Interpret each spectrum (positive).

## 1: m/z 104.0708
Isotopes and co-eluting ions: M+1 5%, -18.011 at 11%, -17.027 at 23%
68.0497 (4), 69.0339 (43, C4H5O+ (H2O + NH3 lost)), 86.0605 (20, C4H8NO+ (H2O lost)), 86.0969 (8), 87.0445 (100, C4H7O2+ (NH3 lost)), 104.0710 (4, precursor)
Composition C4H10NO2+; not identified further. Retention 376 s. Collision energy 35.

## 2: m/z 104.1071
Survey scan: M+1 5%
58.0655 (17, C3H8N+ dimethyliminium), 59.0732 (3), 60.0812 (47, C3H10N+ protonated trimethylamine), 104.1076 (100, precursor)
Best structure, with high confidence: Choline, C[N+](C)(C)CCO (C5H14NO, [M]+). Class: Organonitrogen compounds. Retention 365 s. Collision energy 35.
Possible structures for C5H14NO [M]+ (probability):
- Choline, C[N+](C)(C)CCO 0.93
- something else 0.07

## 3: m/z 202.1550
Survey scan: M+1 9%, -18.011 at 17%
62.0603 (13, C2H8NO+), 84.9219 (7), 85.0650 (10, C5H9O+), 86.0603 (19, C4H8NO+), 98.9684 (7), 100.0762 (100, C5H10NO+), 102.0919 (35, C5H12NO+), 165.8217 (7), 199.7722 (7), 202.1557 (19, precursor)
Composition C9H20N3O2+; not identified further. Class: Carboxylic acids and derivatives. Retention 403 s. Collision energy 35.

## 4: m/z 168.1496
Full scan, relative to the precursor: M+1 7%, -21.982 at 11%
56.0498 (17, C3H6N+), 84.0813 (72, C5H10N+ (C4H8N2 lost)), 95.0610 (3), 168.1502 (100, precursor)
Composition C9H18N3+; not identified further. Retention 402 s. Collision energy 35.

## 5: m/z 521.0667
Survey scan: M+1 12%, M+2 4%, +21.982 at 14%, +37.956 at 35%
81.0339 (3), 85.0287 (15, C4H5O2+), 98.9847 (100, H4O4P+), 99.0443 (4), 109.0289 (23, C6H5O2+), 127.0395 (39, C6H7O3+), 145.0500 (3), 207.0058 (15, C6H8O6P+), 225.0169 (18, C6H10O7P+), 243.0275 (40, C6H12O8P+), 261.0379 (10, C6H14O9P+)
Composition C12H27O18P2+; not identified further. Retention 384 s. Collision energy 35.

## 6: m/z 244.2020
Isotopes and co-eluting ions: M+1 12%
69.0701 (15, C5H9+), 71.0857 (4, C5H11+), 72.0811 (8, C4H10N+), 79.0235 (3), 79.0546 (8, C6H7+), 84.9917 (3), 96.0812 (17, C6H10N+), 97.0655 (5, C6H9O+), 114.0919 (100, C6H12NO+), 131.1185 (22, C6H15N2O+), 141.9022 (4), 176.9972 (3), 227.1763 (34, C12H23N2O2+ (NH3 lost)), 244.2030 (64, precursor)
Composition C12H26N3O2+; not identified further. Retention 393 s. Collision energy 35.

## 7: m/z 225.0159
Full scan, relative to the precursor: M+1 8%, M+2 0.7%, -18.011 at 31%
51.9025 (3), 53.0388 (11, C4H5+), 55.0181 (3), 68.0991 (3), 68.9974 (4), 69.0339 (36, C4H5O+), 71.0494 (5, C4H7O+), 81.0340 (36, C5H5O+), 83.0130 (6, C4H3O2+), 85.0286 (8, C4H5O2+), 98.9847 (37, H4O4P+), 99.0445 (17, C5H7O2+), 109.0290 (62, C6H5O2+), 127.0396 (100, C6H7O3+ (H3PO4 lost)), 207.0740 (3)
Composition C6H10O7P+; not identified further. Retention 382 s. Collision energy 35.

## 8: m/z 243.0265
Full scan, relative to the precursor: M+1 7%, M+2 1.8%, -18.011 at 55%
53.0389 (6, C4H5+), 57.0338 (3), 69.0339 (18, C4H5O+), 73.0287 (2), 81.0340 (18, C5H5O+), 85.0289 (18, C4H5O2+), 97.0290 (6, C5H5O2+), 98.9847 (100, H4O4P+), 99.0447 (5, C5H7O2+), 109.0290 (42, C6H5O2+), 110.0717 (2), 127.0396 (24, C6H7O3+), 225.0160 (2)
Composition C6H12O8P+; not identified further. Retention 382 s. Collision energy 35.

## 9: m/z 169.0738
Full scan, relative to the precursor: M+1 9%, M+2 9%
56.0498 (23, C3H6N+), 84.0813 (100, C5H10N+ (CH4KNO lost)), 85.0845 (14), 143.9925 (12)
Best structure, with high confidence: N-acetylputrescine, CC(=O)NCCCCN (C6H14N2O, [M+K]+). Class: Carboximidic acids and derivatives. Another ion of the same compound would help confirm this. Retention 405 s. Collision energy 35.

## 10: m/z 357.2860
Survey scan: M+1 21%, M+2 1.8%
57.9759 (4), 68.0905 (4), 72.0810 (9, C4H10N+), 86.8986 (5), 96.0811 (14, C6H10N+), 113.1076 (5, C6H13N2+), 114.0919 (65, C6H12NO+), 131.1185 (5, C6H15N2O+), 140.9375 (4), 193.0354 (4), 201.8738 (4), 209.1664 (5, C12H21N2O+), 227.1761 (25, C12H23N2O2+), 244.2025 (18, C12H26N3O2+), 322.2504 (5, C18H32N3O2+ (H2O + NH3 lost)), 340.2615 (8, C18H34N3O3+ (NH3 lost)), 357.2875 (100, precursor)
C18H37N4O3+; most likely C18H36N4O3 as [M+H]+. No structure assigned. Retention 386 s. Collision energy 35.
Possible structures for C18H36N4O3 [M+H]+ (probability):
- NCCCCCC(=O)NCCCCCC(=O)NCCCCCC(N)=O (in silico) 0.21
- something else 0.79

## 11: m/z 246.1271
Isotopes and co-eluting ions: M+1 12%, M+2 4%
70.0654 (9, C4H8N+), 72.0812 (61, C4H10N+), 86.0064 (6, C3H4NS+), 98.0969 (100, C6H12N+), 115.1235 (26, C6H15N2+), 132.0118 (9, C4H6NO2S+), 149.9466 (3), 149.9930 (3), 150.0034 (3), 229.1013 (3), 246.1270 (5, precursor)
Ion formula probably C10H20N3O2S+. Retention 390 s. Collision energy 35.

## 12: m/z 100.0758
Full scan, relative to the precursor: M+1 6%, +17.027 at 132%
55.0546 (2, C4H7+ (CH3NO lost)), 58.0656 (10, C3H8N+ (C2H2O lost)), 64.9531 (2), 72.0449 (12, C3H6NO+ (C2H4 lost)), 100.0762 (100, precursor)
Composition C5H10NO+; not identified further. May be an in-source fragment. Retention 404 s. Collision energy 35.

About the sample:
Organism or sample type: Vibrio cholerae
Mass spectrometer: Thermo Fusion Orbitrap
Study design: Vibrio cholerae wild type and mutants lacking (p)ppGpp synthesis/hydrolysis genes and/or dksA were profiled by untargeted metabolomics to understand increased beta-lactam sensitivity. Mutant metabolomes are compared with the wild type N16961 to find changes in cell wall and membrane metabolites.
Material: bacterial cells
Method: hilic pos
Strain: N16961 background
Sample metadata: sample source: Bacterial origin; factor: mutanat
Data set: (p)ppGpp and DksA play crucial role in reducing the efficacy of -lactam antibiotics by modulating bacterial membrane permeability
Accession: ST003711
